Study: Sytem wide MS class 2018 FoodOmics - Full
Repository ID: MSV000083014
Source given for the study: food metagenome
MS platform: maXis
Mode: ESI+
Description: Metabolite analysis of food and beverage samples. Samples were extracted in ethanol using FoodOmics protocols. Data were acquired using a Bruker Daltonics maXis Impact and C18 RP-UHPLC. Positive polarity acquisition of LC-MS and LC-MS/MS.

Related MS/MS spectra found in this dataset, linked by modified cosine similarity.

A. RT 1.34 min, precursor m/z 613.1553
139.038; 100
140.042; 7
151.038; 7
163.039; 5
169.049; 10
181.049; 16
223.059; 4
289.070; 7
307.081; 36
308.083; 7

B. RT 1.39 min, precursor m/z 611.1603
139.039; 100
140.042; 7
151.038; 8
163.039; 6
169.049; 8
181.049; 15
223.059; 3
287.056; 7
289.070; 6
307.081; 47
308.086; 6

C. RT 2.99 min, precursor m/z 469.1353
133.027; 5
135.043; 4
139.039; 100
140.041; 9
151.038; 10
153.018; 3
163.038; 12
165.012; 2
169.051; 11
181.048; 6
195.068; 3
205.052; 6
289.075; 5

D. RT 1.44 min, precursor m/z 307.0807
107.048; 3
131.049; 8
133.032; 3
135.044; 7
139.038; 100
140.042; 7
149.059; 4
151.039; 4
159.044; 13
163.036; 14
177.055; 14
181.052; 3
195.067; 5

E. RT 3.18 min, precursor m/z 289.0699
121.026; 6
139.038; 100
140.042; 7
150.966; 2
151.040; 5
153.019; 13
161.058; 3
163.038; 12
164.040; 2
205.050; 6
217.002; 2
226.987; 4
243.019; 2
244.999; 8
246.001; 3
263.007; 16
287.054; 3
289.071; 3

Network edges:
D to C: +162.055, +C6H10O5
C to A: +144.020, +C9H4O2
C to B: +142.025, +C6H6O4
E to C: +180.065, +C6H12O6

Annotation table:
D: [M+H]+, C15H14O7, Oc1cc(O)c2c(c1)OC(c1cc(O)c(O)c(O)c1)C(O)C2, Epigallocatechin [level 2]. Compound class: Phenylpropanoids and polyketides / Flavonoids.
C: C21H25O12+; most likely C21H24O12 as [M+H]+. No structure assigned. Likely class: Flavonoids.
A: Composition C30H29O14+; not identified further. Likely class: Flavonoids.
B: Composition C27H31O16+; not identified further. Likely class: Flavonoids.
E: Composition C15H13O6+; not identified further. Likely class: Flavonoids.
